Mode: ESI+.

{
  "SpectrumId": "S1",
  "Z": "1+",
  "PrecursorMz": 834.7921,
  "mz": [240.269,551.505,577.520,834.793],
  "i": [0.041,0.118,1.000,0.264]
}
Tentative composition C53H104NO5+. Observed at 10.9 min.
Peak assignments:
  m/z 834.793 C53H104NO5+ (precursor)
  m/z 577.520 C37H69O4+
  m/z 551.505 C35H67O4+
  m/z 240.269 C16H34N+

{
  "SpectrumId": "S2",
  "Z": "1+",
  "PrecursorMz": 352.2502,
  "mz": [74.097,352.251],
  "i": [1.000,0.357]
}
The ion is C20H34NO4+. Observed at 11.1 min.
Peak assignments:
  m/z 352.251 C20H34NO4+ (precursor)
  m/z 74.097 C4H12N+

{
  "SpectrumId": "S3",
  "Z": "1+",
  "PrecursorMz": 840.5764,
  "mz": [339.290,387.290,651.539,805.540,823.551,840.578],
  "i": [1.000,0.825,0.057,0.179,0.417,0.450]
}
Ion C46H83NO10P+, likely [M+NH4]+ of C46H79O10P; structure open. Observed at 5.4 min.
Peak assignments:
  m/z 840.578 C46H83NO10P+ (precursor)
  m/z 823.551 C46H80O10P+ loss of NH3
  m/z 805.540 C46H78O9P+ loss of H2O + NH3
  m/z 387.290 C25H39O3+
  m/z 339.290 C21H39O3+

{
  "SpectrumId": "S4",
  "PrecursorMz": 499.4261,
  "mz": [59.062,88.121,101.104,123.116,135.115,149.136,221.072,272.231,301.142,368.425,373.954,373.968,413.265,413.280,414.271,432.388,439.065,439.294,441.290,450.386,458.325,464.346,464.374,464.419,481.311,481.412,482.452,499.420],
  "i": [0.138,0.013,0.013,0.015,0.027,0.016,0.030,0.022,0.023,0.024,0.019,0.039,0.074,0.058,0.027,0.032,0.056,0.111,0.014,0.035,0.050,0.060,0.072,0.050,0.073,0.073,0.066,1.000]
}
Unassigned. Observed at 4.5 min.

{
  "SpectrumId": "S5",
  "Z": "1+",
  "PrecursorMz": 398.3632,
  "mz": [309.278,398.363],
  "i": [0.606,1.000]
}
The ion is C24H48NO3+. Observed at 1.7 min.
Chance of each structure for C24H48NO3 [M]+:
  CCCCCCCCC=CCCCCCCCC(=O)OCC[N+](C)(C)CCO: 0.11
  something else: 0.89
Peak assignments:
  m/z 398.363 C24H48NO3+ (precursor)
  m/z 309.278 C20H37O2+ loss of C4H11NO

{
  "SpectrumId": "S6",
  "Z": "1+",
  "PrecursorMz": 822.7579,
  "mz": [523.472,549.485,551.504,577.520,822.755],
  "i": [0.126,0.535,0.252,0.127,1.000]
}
Level 3: TG 48:1 | C51H96O6 | [M+NH4]+. Observed at 12.3 min.
Peak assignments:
  m/z 822.755 C51H100NO6+ (precursor)
  m/z 577.520 C37H69O4+
  m/z 551.504 C35H67O4+
  m/z 549.485 C35H65O4+
  m/z 523.472 C33H63O4+

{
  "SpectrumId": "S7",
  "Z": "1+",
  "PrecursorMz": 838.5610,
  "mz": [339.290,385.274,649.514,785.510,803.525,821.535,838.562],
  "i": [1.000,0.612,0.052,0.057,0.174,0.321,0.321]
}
Tentative composition C46H81NO10P+. Observed at 5.2 min.
Peak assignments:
  m/z 838.562 C46H81NO10P+ (precursor)
  m/z 821.535 C46H78O10P+ loss of NH3
  m/z 803.525 C46H76O9P+ loss of H2O + NH3
  m/z 785.510 C46H74O8P+ loss of 2 H2O + NH3
  m/z 385.274 C25H37O3+
  m/z 339.290 C21H39O3+

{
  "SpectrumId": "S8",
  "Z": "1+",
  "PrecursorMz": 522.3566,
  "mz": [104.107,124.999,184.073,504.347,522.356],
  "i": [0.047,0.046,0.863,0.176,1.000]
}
[M+H]+ of LPC 18:1, C26H52NO7P (rule-based lipid annotation). Observed at 1.7 min.
Peak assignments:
  m/z 522.356 C26H53NO7P+ (precursor)
  m/z 504.347 C26H51NO6P+ loss of H2O
  m/z 184.073 C5H15NO4P+
  m/z 124.999 C2H6O4P+
  m/z 104.107 C5H14NO+

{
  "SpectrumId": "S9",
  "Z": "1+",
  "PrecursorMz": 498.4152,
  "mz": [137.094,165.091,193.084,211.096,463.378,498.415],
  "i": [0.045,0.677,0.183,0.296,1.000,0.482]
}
Ion C29H56NO5+, likely [M+NH4]+ of C29H52O5; structure open. Observed at 5.4 min.
Peak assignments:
  m/z 498.415 C29H56NO5+ (precursor)
  m/z 463.378 C29H51O4+ loss of H2O + NH3
  m/z 211.096 C11H15O4+
  m/z 165.091 C10H13O2+

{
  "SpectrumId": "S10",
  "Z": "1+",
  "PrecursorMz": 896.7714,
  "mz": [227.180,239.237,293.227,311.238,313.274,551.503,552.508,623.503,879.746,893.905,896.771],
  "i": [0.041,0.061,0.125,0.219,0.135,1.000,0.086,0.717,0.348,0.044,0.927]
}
Lipid: TG 54:6 (C57H98O6, [M+NH4]+). Only the total of carbons and double bonds is known. Observed at 10.3 min.
Peak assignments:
  m/z 896.771 C57H102NO6+ (precursor)
  m/z 879.746 C57H99O6+ loss of NH3
  m/z 623.503 C41H67O4+
  m/z 551.503 C35H67O4+
  m/z 313.274 C19H37O3+
  m/z 311.238 C22H31O+
  m/z 293.227 C22H29+
  m/z 239.237 C16H31O+
  m/z 227.180 C17H23+

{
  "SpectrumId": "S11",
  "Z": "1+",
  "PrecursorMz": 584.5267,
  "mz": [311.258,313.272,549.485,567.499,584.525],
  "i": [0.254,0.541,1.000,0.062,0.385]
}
Fragments are those of a diacylglycerol. Mass fits DG 16:0_16:1, C35H66O5, as [M+NH4]+. Observed at 7.6 min.
Peak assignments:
  m/z 584.525 C35H70NO5+ (precursor)
  m/z 567.499 C35H67O5+ loss of NH3
  m/z 549.485 C35H65O4+ loss of H2O + NH3
  m/z 313.272 C19H37O3+
  m/z 311.258 C19H35O3+

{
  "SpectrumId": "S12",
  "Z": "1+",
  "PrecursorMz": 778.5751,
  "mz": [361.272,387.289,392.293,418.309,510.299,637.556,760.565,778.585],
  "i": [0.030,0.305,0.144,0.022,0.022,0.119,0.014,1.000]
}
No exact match. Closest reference: PE O-38:6 ([M+H]+ 750.5432), shifted by +28.0313 (+C2H4). Likely C45H80NO7P, observed as [M+H]+. The link is tentative. Observed at 7.3 min.
Peak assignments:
  m/z 760.565 C45H79NO6P+ loss of H2O
  m/z 637.556 C43H73O3+ loss of C2H8NO4P
  m/z 510.299 C27H45NO6P+
  m/z 387.289 C25H39O3+
  m/z 361.272 C23H37O3+

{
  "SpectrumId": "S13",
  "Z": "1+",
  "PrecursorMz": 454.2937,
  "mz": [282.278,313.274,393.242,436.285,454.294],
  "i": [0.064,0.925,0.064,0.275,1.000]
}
Level 3: LPE 16:0 | C21H44NO7P | [M+H]+. The spectrum gives chain length, not branching or attachment site. Observed at 1.6 min.
Peak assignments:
  m/z 454.294 C21H45NO7P+ (precursor)
  m/z 393.242 C19H38O6P+ loss of C2H7NO
  m/z 313.274 C19H37O3+ loss of C2H8NO4P
  m/z 282.278 C18H36NO+ loss of C3H9O6P

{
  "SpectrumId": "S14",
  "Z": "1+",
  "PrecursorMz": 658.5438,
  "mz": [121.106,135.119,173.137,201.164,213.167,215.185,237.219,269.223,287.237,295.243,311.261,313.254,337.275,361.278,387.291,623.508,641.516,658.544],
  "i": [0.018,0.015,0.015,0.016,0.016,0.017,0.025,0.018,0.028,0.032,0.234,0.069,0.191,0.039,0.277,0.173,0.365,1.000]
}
The ion is C41H72NO5+. Observed at 7.2 min.
Peak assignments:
  m/z 658.544 C41H72NO5+ (precursor)
  m/z 641.516 C41H69O5+ loss of NH3
  m/z 387.291 C25H39O3+
  m/z 361.278 C26H35N+•
  m/z 337.275 C21H37O3+
  m/z 313.254 C22H33O+
  m/z 311.261 C22H33N+•
  m/z 295.243 C22H31+
  m/z 287.237 C20H31O+
  m/z 201.164 C15H21+

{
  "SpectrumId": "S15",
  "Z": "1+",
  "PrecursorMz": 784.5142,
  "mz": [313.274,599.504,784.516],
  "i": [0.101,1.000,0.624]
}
Fragments are those of a phosphatidylserine. Mass fits PS 36:4, C42H74NO10P, as [M+H]+. Only the total of carbons and double bonds is known. Observed at 5.5 min.
Peak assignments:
  m/z 784.516 C42H75NO10P+ (precursor)
  m/z 599.504 C39H67O4+ loss of C3H8NO6P
  m/z 313.274 C19H37O3+

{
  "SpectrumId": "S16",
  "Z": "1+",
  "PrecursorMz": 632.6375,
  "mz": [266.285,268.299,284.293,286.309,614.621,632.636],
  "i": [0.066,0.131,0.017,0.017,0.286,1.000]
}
The ion is C42H82NO2+. Observed at 8.6 min.
Chance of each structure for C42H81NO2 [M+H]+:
  N-[(E,2S,3R)-3-hydroxyoctadec-4-en-2-yl]tetracos-15-enamide, CCCCCCCCC=CCCCCCCCCCCCCCC(=O)NC(C)C(O)C=CCCCCCCCCCCCCC: 0.30
  CCCCCCCCC=CCCCCCCCCCCCCCC(=O)NCCC(O)C=CCCCCCCCCCCCCC (in silico): 0.03
  N-[(E,2R)-1-hydroxyoctadec-4-en-2-yl]tetracos-15-enamide, CCCCCCCCC=CCCCCCCCCCCCCCC(=O)NC(CO)CC=CCCCCCCCCCCCCC: 0.03
  something else: 0.64
Peak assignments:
  m/z 632.636 C42H82NO2+ (precursor)
  m/z 614.621 C42H80NO+ loss of H2O
  m/z 286.309 C18H40NO+
  m/z 284.293 C18H38NO+
  m/z 268.299 C18H38N+
  m/z 266.285 C18H36N+

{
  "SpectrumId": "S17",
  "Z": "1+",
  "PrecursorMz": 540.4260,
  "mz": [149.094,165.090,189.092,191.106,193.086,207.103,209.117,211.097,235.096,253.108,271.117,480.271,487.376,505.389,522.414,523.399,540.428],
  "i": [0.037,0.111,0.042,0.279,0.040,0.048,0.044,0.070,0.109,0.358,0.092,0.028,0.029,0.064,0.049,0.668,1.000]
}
Tentative composition C31H58NO6+. Observed at 3.6 min.
Peak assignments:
  m/z 540.428 C31H58NO6+ (precursor)
  m/z 523.399 C31H55O6+ loss of NH3
  m/z 522.414 C31H56NO5+ loss of H2O
  m/z 505.389 C31H53O5+ loss of H2O + NH3
  m/z 487.376 C31H51O4+ loss of 2 H2O + NH3
  m/z 271.117 C13H19O6+
  m/z 253.108 C13H17O5+
  m/z 235.096 C13H15O4+
  m/z 211.097 C11H15O4+
  m/z 209.117 C12H17O3+
  m/z 193.086 C11H13O3+
  m/z 191.106 C12H15O2+
  m/z 165.090 C10H13O2+

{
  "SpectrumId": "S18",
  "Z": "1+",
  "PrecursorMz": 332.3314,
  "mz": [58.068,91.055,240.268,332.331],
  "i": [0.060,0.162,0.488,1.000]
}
Benzyl-dimethyl-tetradecylammonium, CCCCCCCCCCCCCC[N+](C)(C)Cc1ccccc1 or a close isomer (C23H42N, [M]+). Observed at 1.3 min.
Chance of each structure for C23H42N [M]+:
  Benzyl-dimethyl-tetradecylammonium, CCCCCCCCCCCCCC[N+](C)(C)Cc1ccccc1: 0.97
  something else: 0.03
Peak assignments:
  m/z 332.331 C23H42N+ (precursor)
  m/z 240.268 C16H34N+ loss of C7H8
  m/z 91.055 C7H7+

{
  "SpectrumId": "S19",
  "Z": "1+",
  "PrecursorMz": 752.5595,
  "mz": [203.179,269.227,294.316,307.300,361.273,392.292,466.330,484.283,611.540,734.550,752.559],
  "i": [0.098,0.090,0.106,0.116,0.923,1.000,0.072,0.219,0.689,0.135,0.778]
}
The ion is C43H79NO7P+. Class: Glycerophospholipids. Observed at 7.2 min.
Peak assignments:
  m/z 752.559 C43H79NO7P+ (precursor)
  m/z 734.550 C43H77NO6P+ loss of H2O
  m/z 611.540 C41H71O3+ loss of C2H8NO4P
  m/z 484.283 C25H43NO6P+
  m/z 466.330 C23H49NO6P+
  m/z 392.292 C20H43NO4P+
  m/z 361.273 C23H37O3+
  m/z 307.300 C21H39O+
  m/z 294.316 C20H40N+
  m/z 269.227 C20H29+
  m/z 203.179 C15H23+

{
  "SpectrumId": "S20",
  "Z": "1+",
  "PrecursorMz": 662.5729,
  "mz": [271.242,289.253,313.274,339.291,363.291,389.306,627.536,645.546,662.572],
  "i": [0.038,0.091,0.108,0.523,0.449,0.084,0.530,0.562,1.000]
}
[M+NH4]+ of DG 18:1_20:3, C41H72O5 (rule-based lipid annotation). Observed at 7.8 min.
Peak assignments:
  m/z 662.572 C41H76NO5+ (precursor)
  m/z 645.546 C41H73O5+ loss of NH3
  m/z 627.536 C41H71O4+ loss of H2O + NH3
  m/z 389.306 C25H41O3+
  m/z 363.291 C23H39O3+
  m/z 339.291 C21H39O3+
  m/z 313.274 C19H37O3+
  m/z 289.253 C20H33O+
  m/z 271.242 C20H31+

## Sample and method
Source: Mus musculus
Study design: Macrophages from wild type and RAGE knockout mice were left untreated or exposed to BSA control, palmitate plus oleate, or conditioned media from adipocytes treated with BSA or palmitate plus oleate. The study examines how fatty acids and genotype affect macrophage lipid levels, with 4 replicates per group.
Material: macrophages
Genotype: RAGE knockout
Method: QTOF positive mode
Treatment: palmitate + oleate
Study: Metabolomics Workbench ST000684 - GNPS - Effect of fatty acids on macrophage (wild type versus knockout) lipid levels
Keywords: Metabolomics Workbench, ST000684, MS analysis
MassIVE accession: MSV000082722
